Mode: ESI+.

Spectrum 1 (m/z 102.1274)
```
[51.020,251]
[57.931,190]
[58.065,999] "C3H8N+ (C3H8 lost)"
[72.083,43]
[74.920,75]
```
C6H16N+; most likely C6H15N as [M+H]+. No structure assigned. Class: Organonitrogen compounds. Estimated probability 0.97. RT = 0.2 min.
Possible structures for C6H15N [M+H]+ (probability): 0.38 Triethylamine, CCN(CC)CC; 0.07 Dipropylamine, CCCNCCC; 0.06 N,N-dimethylbutylamine, CCCCN(C)C; 0.05 hexylamine, CCCCCCN; 0.44 none of these

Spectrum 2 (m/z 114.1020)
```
[55.030,999] "C2H3N2+ (C3H9N lost)"
[55.054,219] "C4H7+ (CH5N3 lost)"
[56.059,162]
[58.064,46]
[72.081,132] "C4H10N+ (CH2N2 lost)"
```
C5H12N3+; most likely C5H11N3 as [M+H]+. No structure assigned. Class: Organonitrogen compounds. Estimated probability 0.95. RT = 0.3 min.
Possible structures for C5H11N3 [M+H]+ (probability): 0.10 N#CNCCCCN (in silico); 0.05 4-(iminomethylideneamino)butan-2-amine, CC(N)CCN=C=N; 0.05 pyrrolidine-1-carboximidamide, N=C(N)N1CCCC1; 0.80 none of these

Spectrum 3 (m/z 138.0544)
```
[51.023,756] "C4H3+ (C3H5NO2 lost)"
[52.018,136] "C3H2N+ (C4H6O2 lost)"
[52.030,257]
[53.038,151] "C4H5+ (C3H3NO2 lost)"
[54.041,83]
[56.050,45] "C3H6N+ (C4H2O2 lost)"
[60.951,37]
[65.038,90] "C5H5+ (C2H3NO2 lost)"
[66.045,162]
[67.053,101]
[68.051,65]
[78.035,999] "C5H4N+ (C2H4O2 lost)"
[79.042,604]
[80.048,116]
[92.049,52] "C6H6N+ (CH2O2 lost)"
[93.055,95]
[94.067,330]
[95.066,36]
[109.038,36]
[122.060,100]
```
Composition C7H8NO2+; not identified further. Class: Pyridines and derivatives. Estimated probability 1.00. RT = 0.3 min

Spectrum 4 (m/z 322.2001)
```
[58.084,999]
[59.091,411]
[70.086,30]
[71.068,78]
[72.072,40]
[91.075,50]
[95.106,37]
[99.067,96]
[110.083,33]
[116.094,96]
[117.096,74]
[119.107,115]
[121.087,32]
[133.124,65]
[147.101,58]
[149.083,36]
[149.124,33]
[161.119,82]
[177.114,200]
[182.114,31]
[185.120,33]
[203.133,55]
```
Unknown. RT = 1.7 min

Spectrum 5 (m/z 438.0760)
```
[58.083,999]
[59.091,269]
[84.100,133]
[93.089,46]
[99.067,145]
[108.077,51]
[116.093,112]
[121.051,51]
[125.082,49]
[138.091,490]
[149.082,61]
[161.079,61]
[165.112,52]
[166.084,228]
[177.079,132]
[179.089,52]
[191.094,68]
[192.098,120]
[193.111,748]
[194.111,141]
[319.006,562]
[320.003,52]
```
Not annotated. RT = 1.8 min

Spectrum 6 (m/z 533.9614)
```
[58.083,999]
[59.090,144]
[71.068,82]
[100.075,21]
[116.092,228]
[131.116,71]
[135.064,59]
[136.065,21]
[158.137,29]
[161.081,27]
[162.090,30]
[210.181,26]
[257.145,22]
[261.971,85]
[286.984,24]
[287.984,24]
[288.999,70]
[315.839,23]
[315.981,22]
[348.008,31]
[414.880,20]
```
Not annotated. RT = 1.8 min

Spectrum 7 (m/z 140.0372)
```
[56.050,793] "C3H6N+ (H4O3S lost)"
[57.055,165]
[58.064,999] "C3H8N+ (H2O3S lost)"
[64.970,942] "HO2S+ (C3H9NO lost)"
[80.962,289]
[92.046,177]
[115.050,306]
```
C3H10NO3S+; most likely C3H9NO3S as [M+H]+. No structure assigned. Estimated probability 0.92. RT = 2.1 min.
Possible structures for C3H9NO3S [M+H]+ (probability): 0.40 N-Methyltaurine, CNCCS(=O)(=O)O; 0.27 Homotaurine, NCCCS(=O)(=O)O; 0.33 none of these

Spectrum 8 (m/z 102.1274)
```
[51.023,659]
[58.065,999] "C3H8N+ (C3H8 lost)"
[72.080,188] "C4H10N+ (C2H6 lost)"
[77.038,96]
[79.052,46]
```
C6H16N+; most likely C6H15N as [M+H]+. No structure assigned. Class: Organonitrogen compounds. Estimated probability 0.97. RT = 2.3 min.
Possible structures for C6H15N [M+H]+ (probability): 0.38 Triethylamine, CCN(CC)CC; 0.09 N,N-dimethylbutylamine, CCCCN(C)C; 0.08 hexylamine, CCCCCCN; 0.45 none of these

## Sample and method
Source given for the study: Marine sponges, algae and tunicates
Study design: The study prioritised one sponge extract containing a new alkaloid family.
Sample metadata: method: UPLC-QTOF MS/MS, Agilent 6545; extract: n-BuOH partition of EtOH extract; material: marine sponge n-BuOH extract
Project: Marine Specimens Lab
Accession: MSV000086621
